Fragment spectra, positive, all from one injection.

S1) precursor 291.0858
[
(98.0921, 30)
(99.1150, 23)
(123.0440, 465) <C7H7O2+>
(139.0389, 999) <C7H7O3+>
(147.0440, 221) <C9H7O2+>
(165.0544, 194) <C9H9O3+>
(189.0555, 31)
(206.7852, 30)
(207.0650, 113) <C11H11O4+ (C4H4O2 lost)>
(222.0725, 27)
(291.0836, 63) <C15H15O6+ precursor>
]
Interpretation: C15H14O6, seen as [M+H]+. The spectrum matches epicatechin, Oc1cc(O)c2c(c1)OC(c1ccc(O)c(O)c1)C(O)C2 (MSI level 2). The spectrum does not separate it from 3`,4,4`,5,7-Pentahydroxyflavan (Oc1cc(O)c2c(c1)OC(c1ccc(O)c(O)c1)CC2O). Compound class: Phenylpropanoids and polyketides / Flavonoids. Observed at 129 s.

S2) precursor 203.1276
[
(55.0184, 32)
(55.0547, 393) <C4H7+>
(57.0340, 167) <C3H5O+>
(67.0545, 43) <C5H7+>
(69.0702, 192) <C5H9+>
(83.0857, 999) <C6H11+>
(87.0807, 25)
(91.0542, 26)
(93.0700, 214) <C7H9+>
(111.0804, 266) <C7H11O+ (C3H8O3 lost)>
(129.0906, 52) <C7H13O2+ (C3H6O2 lost)>
(175.0758, 36)
(175.1119, 20)
(189.2169, 27)
(203.1280, 367) <C10H19O4+ precursor>
]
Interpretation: Composition C10H19O4+; not identified further. Observed at 131 s.
Structure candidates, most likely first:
  O=C(CCCCCCO)OCC(O)CO as [M+H-H2O]+ (in silico): 11%
  2,3-dihydroxypropyl hept-4-enoate, CCC=CCCC(=O)OCC(O)CO as [M+H]+: 4%
  not listed: 85%

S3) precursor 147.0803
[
(55.9349, 24)
(69.0337, 47) <C4H5O+ (C6H6 lost)>
(79.0544, 24) <C6H7+ (C4H4O lost)>
(88.9684, 22)
(91.0542, 584) <C7H7+ (C3H4O lost)>
(97.0075, 47)
(105.0698, 262) <C8H9+ (C2H2O lost)>
(117.0697, 66) <C9H9+ (CH2O lost)>
(119.0492, 224) <C8H7O+ (C2H4 lost)>
(119.0854, 260) <C9H11+ (CO lost)>
(120.0234, 39)
(122.0194, 34)
(123.9644, 51)
(124.0149, 95)
(128.9508, 128)
(129.0698, 258) <C10H9+ (H2O lost)>
(130.0288, 111)
(147.0804, 999) <C10H11O+ precursor>
]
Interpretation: Composition C10H11O+; not identified further. Observed at 138 s.

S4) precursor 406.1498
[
(104.0708, 235) <C4H10NO2+>
(130.0634, 47)
(139.0396, 61) <C7H7O3+>
(147.0448, 55) <C9H7O2+>
(151.0391, 758) <C8H7O3+>
(165.0552, 55) <C9H9O3+>
(170.1966, 55)
(303.0861, 999) <C16H15O6+>
]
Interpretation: C20H24NO8+; most likely C20H23NO8 as [M+H]+. No structure assigned. Likely class: Flavonoids. Observed at 143 s.
Structure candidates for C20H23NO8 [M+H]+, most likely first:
  O=C(O)CCCNCc1c(O)cc(O)c2c1OC(c1ccc(O)c(O)c1)C(O)C2 (in silico): 20%
  not listed: 80%

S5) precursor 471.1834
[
(83.0103, 18) <C2H4NaO2+>
(95.0103, 28) <C3H4NaO2+>
(96.0180, 8)
(113.0207, 34) <C3H6NaO3+>
(185.0423, 50) <C6H10NaO5+>
(189.0523, 6)
(201.0363, 29) <C6H10NaO6+>
(203.0522, 17) <C6H12NaO6+>
(219.0629, 32) <C10H12NaO4+>
(234.0861, 257) <C11H15NaO4+•>
(235.0926, 30)
(259.0785, 66) <C9H16NaO7+>
(277.1052, 27) <C13H18NaO5+>
(309.1301, 13) <C14H22NaO6+>
(440.1673, 18)
(441.1737, 47) <C19H30NaO10+ (CH2O lost)>
(471.1833, 999) <C20H32NaO11+ precursor>
]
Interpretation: C20H32NaO11+; most likely C20H32O11 as [M+Na]+. No structure assigned. Likely class: Benzene and substituted derivatives. Observed at 152 s.
Structure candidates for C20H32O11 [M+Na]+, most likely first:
  COc1cc(CCCO)cc(OC)c1OC(CO)COC1OC(CO)C(O)C(O)C1O (in silico): 19%
  COc1cc(OC(CO)COC2OC(CO)C(O)C(O)C2O)c(OC)cc1CCCO: 13%
  not listed: 68%

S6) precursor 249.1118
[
(128.0617, 25) <C10H8+•>
(129.0697, 83) <C10H9+>
(131.0858, 146) <C10H11+>
(133.0651, 26) <C9H9O+>
(143.0851, 41) <C11H11+>
(144.0566, 39) <C10H8O+•>
(145.0647, 26) <C10H9O+>
(157.0648, 97) <C11H9O+ (C3H8O3 lost)>
(159.0806, 246) <C11H11O+ (C3H6O3 lost)>
(161.0958, 82) <C11H13O+ (C3H4O3 lost)>
(171.0795, 65) <C12H11O+ (C2H6O3 lost)>
(187.0753, 213) <C12H11O2+ (C2H6O2 lost)>
(189.0546, 28) <C11H9O3+ (C3H8O lost)>
(189.0905, 149) <C12H13O2+ (C2H4O2 lost)>
(204.0773, 100) <C12H12O3+•>
(221.1173, 80) <C13H17O3+ (CO lost)>
(231.1012, 99) <C14H15O3+ (H2O lost)>
(249.1116, 999) <C14H17O4+ precursor>
]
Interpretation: Composition C14H17O4+; not identified further. Observed at 152 s.

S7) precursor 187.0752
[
(55.0547, 19)
(72.0061, 16)
(79.9510, 15)
(80.0556, 15)
(88.0217, 128)
(91.0542, 35) <C7H7+ (C5H4O2 lost)>
(116.0618, 30)
(117.0708, 19)
(128.0618, 37)
(131.0490, 29) <C9H7O+ (C3H4O lost)>
(131.0852, 103) <C10H11+ (C2O2 lost)>
(144.0569, 42)
(145.0640, 44) <C10H9O+ (C2H2O lost)>
(156.0567, 29)
(156.1467, 18)
(159.0803, 583) <C11H11O+ (CO lost)>
(187.0751, 999) <C12H11O2+ precursor>
]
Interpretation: Composition C12H11O2+; not identified further. May be an in-source fragment of S6. Observed at 153 s.

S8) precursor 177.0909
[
(79.0544, 92) <C6H7+ (C5H6O2 lost)>
(91.0541, 216) <C7H7+ (C4H6O2 lost)>
(93.0698, 115) <C7H9+ (C4H4O2 lost)>
(95.0491, 225) <C6H7O+ (C5H6O lost)>
(105.0698, 73) <C8H9+ (C3H4O2 lost)>
(107.0855, 85) <C8H11+ (C3H2O2 lost)>
(117.0698, 343) <C9H9+ (C2H4O2 lost)>
(119.0492, 100) <C8H7O+ (C3H6O lost)>
(121.0645, 92) <C8H9O+ (C3H4O lost)>
(121.1013, 96) <C9H13+ (C2O2 lost)>
(131.0855, 690) <C10H11+ (CH2O2 lost)>
(133.0647, 82) <C9H9O+ (C2H4O lost)>
(135.0803, 111) <C9H11O+ (C2H2O lost)>
(145.0281, 160)
(149.0595, 102) <C9H9O2+ (C2H4 lost)>
(149.0960, 308) <C10H13O+ (CO lost)>
(159.0805, 548) <C11H11O+ (H2O lost)>
(177.0909, 999) <C11H13O2+ precursor>
]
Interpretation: C11H13O2+; most likely C11H12O2 as [M+H]+. No structure assigned. Observed at 153 s.

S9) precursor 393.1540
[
(55.0183, 25)
(73.0287, 438) <C3H5O2+>
(99.8985, 27)
(125.0597, 766) <C7H9O2+>
(137.0600, 74) <C8H9O2+>
(151.0390, 999) <C8H7O3+>
(151.0758, 51) <C9H11O2+>
(179.0702, 577) <C10H11O3+>
(197.0807, 747) <C10H13O4+>
(382.9664, 39)
]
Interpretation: Composition C20H25O8+; not identified further. Likely class: Organooxygen compounds. Observed at 156 s.

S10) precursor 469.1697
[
(53.0388, 53) <C4H5+>
(95.0491, 134) <C6H7O+>
(123.0439, 515) <C7H7O2+>
(140.0468, 61)
(155.0704, 473) <C8H11O3+>
(165.0545, 52) <C9H9O3+>
(167.0700, 157) <C9H11O3+>
(181.0494, 212) <C9H9O4+>
(183.0652, 999) <C9H11O4+>
(193.0512, 35)
(208.0732, 71)
(209.0807, 38)
(225.0762, 135) <C11H13O5+>
(452.1680, 30)
]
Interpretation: C22H29O11+; most likely C22H28O11 as [M+H]+. No structure assigned. Observed at 156 s.
Structure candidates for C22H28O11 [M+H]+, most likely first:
  COc1cc(C(=O)C(CO)Oc2c(OC)cc(C(O)C(O)CO)cc2OC)cc(OC)c1O (in silico): 13%
  not listed: 87%

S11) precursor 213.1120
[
(55.0547, 161) <C4H7+>
(67.0545, 66) <C5H7+>
(69.0702, 79) <C5H9+>
(79.0544, 92) <C6H7+>
(83.0856, 651) <C6H11+>
(93.0699, 155) <C7H9+>
(95.0855, 113) <C7H11+>
(107.0856, 61) <C8H11+>
(111.0804, 329) <C7H11O+>
(121.0646, 83) <C8H9O+ (C3H8O3 lost)>
(121.1010, 138) <C9H13+ (C2H4O4 lost)>
(131.0854, 79) <C10H11+ (CH6O4 lost)>
(139.0752, 79) <C8H11O2+ (C3H6O2 lost)>
(149.0961, 92) <C10H13O+ (CH2O2 + H2O lost)>
(157.0859, 205) <C8H13O3+ (C3H4O lost)>
(167.0702, 98) <C9H11O3+ (C2H6O lost)>
(175.0964, 339) <C8H15O4+ (C3H2 lost)>
(213.1119, 999) <C11H17O4+ precursor>
]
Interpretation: Composition C11H17O4+; not identified further. Observed at 161 s.

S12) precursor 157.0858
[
(55.0183, 39)
(55.0547, 734) <C4H7+>
(56.9652, 256)
(69.0701, 432) <C5H9+ (C3H4O3 lost)>
(74.9376, 108)
(83.0856, 999) <C6H11+ (C2H2O3 lost)>
(84.0890, 27)
(87.0804, 37)
(93.0697, 38)
(95.0490, 31)
(95.0853, 34)
(97.0648, 58) <C6H9O+ (C2H4O2 lost)>
(111.0803, 33)
(115.9641, 261)
(121.0645, 30)
(125.0022, 81)
(129.0697, 122)
(133.9746, 81)
]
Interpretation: Composition C8H13O3+; not identified further. Possibly an in-source product of S11. Observed at 163 s.

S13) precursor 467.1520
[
(83.0106, 28) <C2H4NaO2+>
(95.0103, 57) <C3H4NaO2+>
(96.0181, 17)
(111.0054, 10) <C3H4NaO3+>
(112.0132, 19)
(113.0209, 94) <C3H6NaO3+>
(151.0388, 8) <C8H7O3+>
(157.0476, 10) <C5H10NaO4+>
(167.0315, 7) <C6H8NaO4+>
(185.0418, 109) <C6H10NaO5+>
(201.0367, 58) <C6H10NaO6+>
(203.0524, 21) <C6H12NaO6+>
(230.0547, 60) <C11H11NaO4+•>
(259.0779, 43) <C9H16NaO7+>
(273.0724, 9) <C13H14NaO5+>
(436.1314, 18)
(437.1432, 8) <C19H26NaO10+ (CH2O lost)>
(467.1522, 999) <C20H28NaO11+ precursor>
]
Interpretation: C20H28NaO11+; most likely C20H28O11 as [M+Na]+. No structure assigned. Observed at 167 s.
Structure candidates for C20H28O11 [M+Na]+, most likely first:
  COC(=O)C=Cc1ccc(OC(CO)COC2OC(CO)C(O)C(O)C2O)c(OC)c1 (in silico): 11%
  not listed: 89%

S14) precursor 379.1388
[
(135.0185, 84)
(145.0138, 108) <C5H5O5+>
(179.0700, 156) <C10H11O3+>
(181.0494, 743) <C9H9O4+>
(207.0655, 999) <C11H11O4+>
(269.0804, 113) <C16H13O4+>
(333.1342, 107) <C18H21O6+ (CH2O2 lost)>
]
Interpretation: C19H23O8+; most likely C19H22O8 as [M+H]+. No structure assigned. Observed at 169 s.
Structure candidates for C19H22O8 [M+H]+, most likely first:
  COc1cc(C(=O)C(CO)Oc2c(OC)cccc2OC)cc(OC)c1O: 10%
  COc1cc(C(=O)C(CO)c2cc(OC)c(O)c(OC)c2)cc(OC)c1O: 9%
  not listed: 81%

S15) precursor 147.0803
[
(55.0183, 12)
(79.0543, 28) <C6H7+ (C4H4O lost)>
(91.0542, 414) <C7H7+ (C3H4O lost)>
(97.0075, 32)
(105.0699, 113) <C8H9+ (C2H2O lost)>
(107.0490, 15)
(117.0698, 54) <C9H9+ (CH2O lost)>
(119.0491, 196) <C8H7O+ (C2H4 lost)>
(119.0855, 297) <C9H11+ (CO lost)>
(122.0191, 29)
(123.0226, 11)
(123.9643, 67)
(124.0148, 69)
(128.9507, 41)
(129.0700, 88) <C10H9+ (H2O lost)>
(130.0287, 72)
(132.0565, 14)
(147.0804, 999) <C10H11O+ precursor>
]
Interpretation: Composition C10H11O+; not identified further. Observed at 173 s.

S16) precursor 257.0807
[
(99.0440, 28)
(135.0434, 26)
(140.0680, 195)
(163.0391, 763) <C9H7O3+ (C6H6O lost)>
(164.0420, 34)
(215.0574, 31)
(229.0858, 999) <C14H13O3+ (CO lost)>
(230.0895, 43)
(257.0805, 520) <C15H13O4+ precursor>
]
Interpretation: C15H13O4+; most likely C15H12O4 as [M+H]+. No structure assigned. Observed at 173 s.

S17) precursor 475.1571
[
(67.9563, 47)
(146.8344, 60)
(200.1252, 60)
(205.0467, 534) <C9H10NaO4+>
(224.0417, 54)
(249.0737, 59) <C11H14NaO5+>
(250.0805, 615) <C11H15NaO5+•>
(251.0868, 96)
(349.9223, 51)
(445.1453, 99) <C21H26NaO9+ (CH2O lost)>
(475.1561, 999) <C22H28NaO10+ precursor>
]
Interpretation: C22H28NaO10+; most likely C22H28O10 as [M+Na]+. No structure assigned. Observed at 174 s.

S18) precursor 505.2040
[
(136.1819, 54)
(175.0352, 54)
(205.0473, 890) <C9H10NaO4+>
(293.0989, 75) <C13H18NaO6+>
(307.1137, 86)
(386.4596, 60)
(505.2051, 999) <C24H34NaO10+ precursor>
]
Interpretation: C24H34NaO10+; most likely C24H34O10 as [M+Na]+. No structure assigned. Observed at 175 s.
Structure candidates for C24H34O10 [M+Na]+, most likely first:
  COc1cc(CCCO)ccc1OC(CO)C(O)c1cc(OC)c(OC(CO)CO)c(OC)c1: 12%
  COc1cc(CCCO)cc(OC(CO)C(O)c2cc(OC)c(OC(CO)CO)c(OC)c2)c1: 7%
  COc1cc(C(O)C(CO)Oc2c(OC)cc(CCCO)cc2OC)ccc1OC(CO)CO: 4%
  not listed: 77%

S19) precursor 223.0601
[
(79.0543, 46) <C6H7+>
(91.0540, 44) <C7H7+>
(105.0700, 43) <C8H9+>
(107.0490, 65) <C7H7O+>
(117.0699, 65) <C9H9+>
(121.0281, 62) <C7H5O2+>
(131.0851, 59)
(145.0647, 158) <C10H9O+ (CH2O4 lost)>
(162.0313, 45) <C9H6O3+•>
(163.0389, 156) <C9H7O3+ (C2H4O2 lost)>
(173.0596, 53)
(177.0553, 47) <C10H9O3+ (CH2O2 lost)>
(177.0912, 65)
(190.0253, 56) <C10H6O4+•>
(191.0343, 75) <C10H7O4+ (CH4O lost)>
(191.0692, 40)
(205.0862, 77)
(223.0600, 999) <C11H11O5+ precursor>
]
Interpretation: Composition C11H11O5+; not identified further. Observed at 178 s.

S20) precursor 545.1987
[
(53.8931, 8)
(185.0425, 14) <C6H10NaO5+>
(265.0361, 13)
(360.1554, 11)
(383.1455, 128) <C20H24NaO6+>
(545.1992, 999) <C26H34NaO11+ precursor>
]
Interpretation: Composition C26H34NaO11+; not identified further. Observed at 178 s.

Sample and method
Source given for the study: C57BL/6N
Acquired on: Q Exactive
Sample metadata: latitude and longitude as deposited: 42.06 N, 87.67 W; extract: methanol-water (1:1); material: rodent bedding; time: surgery; method: C18 reverse phase, positive mode, Q Exactive
Study: ONR Primary - Stool
